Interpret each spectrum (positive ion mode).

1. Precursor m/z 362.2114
250.086=100 <C16H12NO2+>;
232.076=49 <C16H10NO+>;
251.091=16;
204.081=12 <C15H10N+>;
233.082=5;
176.063=3;
177.066=3;
203.078=3;
268.104=2;
175.038=2;
182.094=2;
179.083=2;
232.042=2
Ion C24H28NO2+, likely [M+H]+ of C24H27NO2; structure open. Class: Benzene and substituted derivatives. Retention 7.2 min.
Candidates for C24H27NO2 [M+H]+, with the chance of each: Octocrylene, CCCCC(CC)COC(=O)C(C#N)=C(c1ccccc1)c1ccccc1 0.34 | octan-2-yl 2-cyano-3,3-diphenylprop-2-enoate, CCCCCCC(C)OC(=O)C(C#N)=C(c1ccccc1)c1ccccc1 0.04 | none of these 0.62

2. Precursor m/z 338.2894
321.263=100 <C17H37O5+>;
322.264=18;
195.121=16 <C8H19O5+>;
133.087=8;
277.237=5 <C15H33O4+>;
177.113=5;
239.239=4;
233.210=4;
89.056=4;
223.125=4;
189.167=4;
182.057=4;
304.237=3;
310.232=3;
303.240=3;
317.994=3;
196.130=3;
281.085=3;
131.069=3;
215.088=3;
252.128=3;
332.225=3
Ion C17H40NO5+, likely [M+NH4]+ of C17H36O5; structure open. Class: Organooxygen compounds. Retention 5.6 min.
Candidates for C17H36O5 [M+NH4]+, with the chance of each: 2-[2-[2-(2-nonoxyethoxy)ethoxy]ethoxy]ethanol, CCCCCCCCCOCCOCCOCCOCCO 0.16 | 2-[2-[2-[2-(7-methyloctoxy)ethoxy]ethoxy]ethoxy]ethanol, CC(C)CCCCCCOCCOCCOCCOCCO 0.06 | none of these 0.78

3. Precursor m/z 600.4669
600.467=100 <precursor>;
583.439=24 <C30H63O10+>;
177.113=13 <C11H15NO+•>;
133.085=9 <C6H13O3+>;
257.252=7;
89.061=6;
584.454=5;
221.140=5 <C13H19NO2+•>;
213.222=4 <C14H29O+>;
539.417=3 <C28H59O9+>;
258.244=3 <C15H32NO2+>;
301.276=3 <C21H35N+•>;
139.112=3 <C9H15O+>;
177.090=2 <C11H13O2+>;
415.263=2;
99.115=2;
178.113=2;
199.117=2;
223.161=2;
245.132=2;
249.151=2;
103.074=2 <C5H11O2+>
The ion is C30H66NO10+. Class: Organooxygen compounds. Retention 6.6 min.

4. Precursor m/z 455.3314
175.015=100 <C6H8O4P+>;
453.354=18;
315.171=16 <C16H28O4P+>;
455.327=5 <precursor>;
193.026=5;
141.169=3;
176.017=3;
85.102=3;
177.017=2;
162.140=2
Ion C26H48O4P+, likely [M+H]+ of C26H47O4P; structure open. Class: Organic phosphoric acids and derivatives. Retention 8.5 min.
Candidates for C26H47O4P [M+H]+, with the chance of each: bis(8-methylnonyl) phenyl phosphate, CC(C)CCCCCCCOP(=O)(OCCCCCCCC(C)C)Oc1ccccc1 0.22 | didecyl phenyl phosphate, CCCCCCCCCCOP(=O)(OCCCCCCCCCC)Oc1ccccc1 0.16 | (4-hydroxyphenyl) bis(8-methylnonyl) phosphite, CC(C)CCCCCCCOP(OCCCCCCCC(C)C)Oc1ccc(O)cc1 0.03 | none of these 0.59

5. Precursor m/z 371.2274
371.225=100 <precursor>;
133.085=55 <C6H13O3+>;
177.110=35;
89.060=14 <C4H9O2+>;
283.174=12 <C12H27O7+>;
327.208=11;
221.141=10;
87.046=8;
181.063=7;
239.144=5;
265.158=5;
325.129=5;
353.106=5;
170.089=5;
175.098=5 <C8H15O4+>;
335.152=5;
233.113=5;
326.157=4;
354.084=4;
336.192=4;
273.134=4 <C13H21O6+>;
369.192=4
The ion is C16H35O9+. Possibly formed in the source. Retention 2.6 min.

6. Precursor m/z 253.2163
235.204=100 <C16H27O+>;
217.193=60 <C16H25+>;
111.116=43 <C8H15+>;
97.100=35 <C7H13+>;
169.122=30 <C10H17O2+>;
236.206=29;
218.199=26;
151.146=23;
109.102=21 <C8H13+>;
83.085=20 <C6H11+>;
135.116=20 <C10H15+>;
175.146=18;
197.152=16 <C12H21O2+>;
95.084=15 <C7H11+>;
97.065=15 <C6H9O+>;
191.175=15;
112.120=14;
163.152=14;
147.122=14;
123.115=13;
151.111=13 <C10H15O+>;
237.185=13 <C15H25O2+>
The ion is C16H29O2+. Retention 5.8 min.

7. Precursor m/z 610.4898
311.294=100 <C20H39O2+>;
312.299=18;
610.486=17 <precursor>;
593.460=6 <C32H65O9+>;
594.462=4;
211.044=4;
339.314=3;
99.079=2;
166.129=2;
97.102=2;
425.341=2;
355.075=2;
313.304=2
Ion C32H68NO9+, likely [M+NH4]+ of C32H64O9; structure open. Class: Fatty Acyls. Retention 8.0 min.
Candidates for C32H64O9 [M+NH4]+, with the chance of each: CCCCCCCCCCCCCCCCCC(=O)OCCOCCOCCOCCOCCOCCOCCO 0.57 | none of these 0.43

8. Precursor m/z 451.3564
451.355=100 <precursor>;
201.164=48 <C15H21+>;
187.147=44 <C14H19+>;
203.181=43;
391.335=41 <C29H43+>;
177.163=28 <C13H21+>;
261.186=22 <C17H25O2+>;
213.163=15 <C16H21+>;
241.195=15 <C18H25+>;
176.153=13;
189.161=12;
392.337=11;
275.165=11;
217.193=10;
161.136=10;
123.114=9;
199.151=8;
107.086=8 <C8H11+>;
239.172=8;
301.218=8 <C20H29O2+>;
268.222=8;
109.105=8
The ion is C31H47O2+. Class: Prenol lipids. Retention 7.9 min.
Candidates for C31H48O3 [M+H-H2O]+, with the chance of each: methyl betulonate, C=C(C)C1CCC2(C(=O)OC)CCC3(C)C(CCC4C5(C)CCC(=O)C(C)(C)C5CCC43C)C12 0.07 | COC(=O)C12CCC(C)(C)CC1C1=CCC3C4(C)CC=CC(C)(C)C4CCC3(C)C1(C)CC2O 0.03 | none of these 0.90

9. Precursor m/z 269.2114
205.194=100 <C15H25+>;
121.099=43;
215.179=32 <C16H23+>;
269.212=31 <precursor>;
135.116=30 <C10H15+>;
155.141=29;
233.189=29 <C16H25O+>;
234.195=26;
206.199=25;
251.199=22 <C16H27O2+>;
96.091=21;
191.178=20 <C14H23+>;
93.072=19;
252.204=16;
95.090=16;
81.070=12 <C6H9+>;
153.095=12;
207.219=12;
105.070=12 <C8H9+>;
109.101=12 <C8H13+>;
133.104=11;
172.990=11
The ion is C16H29O3+. Retention 6.0 min.

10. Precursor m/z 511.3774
203.179=100 <C15H23+>;
451.358=77 <C31H47O2+>;
187.148=49 <C14H19+>;
189.164=38 <C14H21+>;
391.330=37;
263.205=28;
175.151=27;
177.166=27;
204.180=25;
453.371=22 <C31H49O2+>;
191.182=21;
341.239=21;
161.133=20 <C12H17+>;
509.378=20;
229.202=18;
201.164=18 <C15H21+>;
197.117=15 <C11H17O3+>;
231.211=14 <C17H27+>;
159.120=14;
202.170=13;
247.165=13;
317.248=13 <C21H33O2+>
The ion is C33H51O4+. Class: Prenol lipids. Retention 7.9 min.

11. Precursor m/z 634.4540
634.450=100 <precursor>;
291.231=19 <C19H31O2+>;
247.206=18 <C17H27O+>;
617.424=17 <C33H61O10+>;
177.112=13 <C8H17O4+>;
133.084=12;
292.231=6;
165.091=6 <C10H13O2+>;
221.141=6 <C13H19NO2+•>;
319.228=6 <C20H31O3+>;
618.442=6;
631.419=5;
209.116=5 <C12H17O3+>;
491.283=5 <C24H43O10+>;
87.049=4;
335.255=4 <C21H35O3+>;
136.087=4 <C9H12O+•>;
175.103=4;
131.076=3;
255.236=3;
375.196=3;
378.196=3
The ion is C33H64NO10+. Class: Phenol ethers. Retention 6.4 min.

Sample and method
Source: Homo sapiens
Acquired on: maXis
Preparation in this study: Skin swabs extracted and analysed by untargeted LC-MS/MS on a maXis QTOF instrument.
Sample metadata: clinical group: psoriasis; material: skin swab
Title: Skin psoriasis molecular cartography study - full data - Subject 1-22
